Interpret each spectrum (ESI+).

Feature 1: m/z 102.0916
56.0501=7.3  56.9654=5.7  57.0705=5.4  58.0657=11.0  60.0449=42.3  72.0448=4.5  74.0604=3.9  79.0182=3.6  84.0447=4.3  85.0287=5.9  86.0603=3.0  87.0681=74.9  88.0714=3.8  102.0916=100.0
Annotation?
Composition C5H12NO+; not identified further. (p = 1.00). Retention time: 0.1 min.
Peak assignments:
  m/z 102.0916 precursor
  m/z 86.0603 C4H8NO+ loss of CH4
  m/z 74.0604 C3H8NO+ loss of C2H4
  m/z 72.0448 C3H6NO+ loss of C2H6
  m/z 60.0449 C2H6NO+ loss of C3H6
  m/z 58.0657 C3H8N+ loss of C2H4O
  m/z 57.0705 C4H9+ loss of CH3NO
  m/z 56.0501 C3H6N+ loss of C2H6O

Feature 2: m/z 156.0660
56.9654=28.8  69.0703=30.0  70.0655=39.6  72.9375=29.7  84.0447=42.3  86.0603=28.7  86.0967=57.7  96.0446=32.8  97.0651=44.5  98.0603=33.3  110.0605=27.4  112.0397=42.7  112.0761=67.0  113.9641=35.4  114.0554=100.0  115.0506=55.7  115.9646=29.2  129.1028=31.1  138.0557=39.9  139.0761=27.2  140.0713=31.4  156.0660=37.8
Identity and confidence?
Composition C7H10NO3+; not identified further. (p = 1.00). Retention time: 0.1 min.
Peak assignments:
  m/z 156.0660 precursor
  m/z 138.0557 C7H8NO2+ loss of H2O
  m/z 114.0554 C5H8NO2+ loss of C2H2O
  m/z 112.0761 C6H10NO+ loss of CO2
  m/z 112.0397 C5H6NO2+ loss of C2H4O
  m/z 110.0605 C6H8NO+ loss of CH2O2
  m/z 98.0603 C5H8NO+ loss of C2H2O2
  m/z 97.0651 C6H9O+ loss of CHNO2
  m/z 96.0446 C5H6NO+ loss of C2H4O2
  m/z 86.0603 C4H8NO+ loss of C3H2O2
  m/z 84.0447 C4H6NO+ loss of C3H4O2
  m/z 70.0655 C4H8N+ loss of C3H2O3
  m/z 69.0703 C5H9+ loss of C2HNO3
Structure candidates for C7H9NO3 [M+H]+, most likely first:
  allomethadione, C=CCN1C(=O)OC(C)C1=O (34%)
  other (66%)

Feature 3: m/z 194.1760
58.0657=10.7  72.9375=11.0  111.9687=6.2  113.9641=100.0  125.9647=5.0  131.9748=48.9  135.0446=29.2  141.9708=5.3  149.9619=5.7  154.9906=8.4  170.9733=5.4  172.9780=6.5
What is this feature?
Not annotated. Retention time: 1.6 min.

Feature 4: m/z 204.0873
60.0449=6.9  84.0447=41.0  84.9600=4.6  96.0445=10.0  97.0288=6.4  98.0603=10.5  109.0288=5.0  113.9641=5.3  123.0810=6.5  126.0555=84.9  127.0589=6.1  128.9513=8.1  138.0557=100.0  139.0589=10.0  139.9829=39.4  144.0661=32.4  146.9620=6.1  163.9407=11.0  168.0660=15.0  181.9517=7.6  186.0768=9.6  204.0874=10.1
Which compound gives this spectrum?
N-acetylglucosamine, C8H15NO6, [M+H-H2O]+, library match (level 2). SMILES O1C(O)C(NC(C)=O)C(O)C(O)C1CO. (Organic oxygen compounds / Organooxygen compounds). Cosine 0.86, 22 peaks. Retention time: 1.7 min.
Peak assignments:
  m/z 204.0874 precursor
  m/z 186.0768 C8H12NO4+ loss of H2O
  m/z 168.0660 C8H10NO3+ loss of 2 H2O
  m/z 144.0661 C6H10NO3+ loss of C2H4O2
  m/z 138.0557 C7H8NO2+ loss of CH6O3
  m/z 126.0555 C6H8NO2+ loss of C2H6O3
  m/z 109.0288 C6H5O2+ loss of C2H9NO3
  m/z 98.0603 C5H8NO+ loss of C3H6O4
  m/z 97.0288 C5H5O2+ loss of C3H9NO3
  m/z 96.0445 C5H6NO+ loss of C3H8O4
  m/z 84.0447 C4H6NO+ loss of C4H8O4

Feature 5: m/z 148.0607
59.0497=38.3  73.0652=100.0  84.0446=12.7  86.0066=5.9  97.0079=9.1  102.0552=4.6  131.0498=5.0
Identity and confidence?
C5H10NO4+; most likely C5H9NO4 as [M+H]+. No structure assigned. (p = 0.96). Retention time: 1.7 min.
Peak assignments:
  m/z 102.0552 C4H8NO2+ loss of CH2O2
  m/z 84.0446 C4H6NO+ loss of CH2O2 + H2O
  m/z 73.0652 C4H9O+ loss of CHNO3
  m/z 59.0497 C3H7O+ loss of C2H3NO3
Structure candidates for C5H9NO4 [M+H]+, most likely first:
  glutamic acid, NC(CCC(=O)O)C(=O)O (35%)
  other (65%)

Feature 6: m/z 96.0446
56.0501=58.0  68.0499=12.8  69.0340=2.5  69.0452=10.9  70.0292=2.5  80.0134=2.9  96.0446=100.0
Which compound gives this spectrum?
Composition C5H6NO+; not identified further. (p = 0.99). Retention time: 2.2 min.
Peak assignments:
  m/z 96.0446 precursor
  m/z 80.0134 C4H2NO+ loss of CH4
  m/z 70.0292 C3H4NO+ loss of C2H2
  m/z 69.0340 C4H5O+ loss of HCN
  m/z 68.0499 C4H6N+ loss of CO

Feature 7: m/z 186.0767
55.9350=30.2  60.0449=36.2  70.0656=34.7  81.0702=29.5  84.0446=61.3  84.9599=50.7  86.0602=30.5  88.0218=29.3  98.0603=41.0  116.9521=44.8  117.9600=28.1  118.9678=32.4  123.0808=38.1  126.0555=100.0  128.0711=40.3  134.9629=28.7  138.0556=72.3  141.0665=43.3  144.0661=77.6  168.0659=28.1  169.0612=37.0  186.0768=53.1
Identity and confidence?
Composition C8H12NO4+; not identified further. (p = 0.99). Retention time: 2.3 min.
Peak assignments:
  m/z 186.0768 precursor
  m/z 168.0659 C8H10NO3+ loss of H2O
  m/z 144.0661 C6H10NO3+ loss of C2H2O
  m/z 138.0556 C7H8NO2+ loss of CH4O2
  m/z 128.0711 C6H10NO2+ loss of C2H2O2
  m/z 126.0555 C6H8NO2+ loss of C2H4O2
  m/z 98.0603 C5H8NO+ loss of C3H4O3
  m/z 86.0602 C4H8NO+ loss of C4H4O3
  m/z 84.0446 C4H6NO+ loss of C4H6O3
  m/z 81.0702 C6H9+ loss of C2H3NO4
  m/z 70.0656 C4H8N+ loss of C4H4O4
  m/z 60.0449 C2H6NO+ loss of C6H6O3

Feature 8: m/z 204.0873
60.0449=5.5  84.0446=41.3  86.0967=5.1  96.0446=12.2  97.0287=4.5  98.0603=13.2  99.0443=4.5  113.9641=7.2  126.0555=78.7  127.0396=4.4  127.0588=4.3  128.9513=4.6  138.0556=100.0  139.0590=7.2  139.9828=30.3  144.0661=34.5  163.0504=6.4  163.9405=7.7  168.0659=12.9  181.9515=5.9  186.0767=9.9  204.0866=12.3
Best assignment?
C8H15NO6, seen as [M+H-H2O]+. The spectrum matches N-acetylglucosamine, CC(=O)NC1C(O)OC(CO)C(O)C1O (MSI level 2). Could also be N-Acetyl-D-Mannosamine (CC(O)=NC(C=O)C(O)C(O)C(O)CO). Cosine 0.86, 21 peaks. Retention time: 2.3 min.
Peak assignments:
  m/z 204.0866 precursor
  m/z 186.0767 C8H12NO4+ loss of H2O
  m/z 168.0659 C8H10NO3+ loss of 2 H2O
  m/z 144.0661 C6H10NO3+ loss of C2H4O2
  m/z 138.0556 C7H8NO2+ loss of CH6O3
  m/z 127.0396 C6H7O3+ loss of C2H7NO2
  m/z 126.0555 C6H8NO2+ loss of C2H6O3
  m/z 98.0603 C5H8NO+ loss of C3H6O4
  m/z 97.0287 C5H5O2+ loss of C3H9NO3
  m/z 96.0446 C5H6NO+ loss of C3H8O4
  m/z 84.0446 C4H6NO+ loss of C4H8O4

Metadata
Acquired on: Q Exactive
Study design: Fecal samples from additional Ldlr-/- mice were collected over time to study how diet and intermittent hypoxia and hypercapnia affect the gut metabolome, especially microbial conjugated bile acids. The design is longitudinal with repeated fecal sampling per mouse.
Run details: method: blank injection; run type: blank
Study: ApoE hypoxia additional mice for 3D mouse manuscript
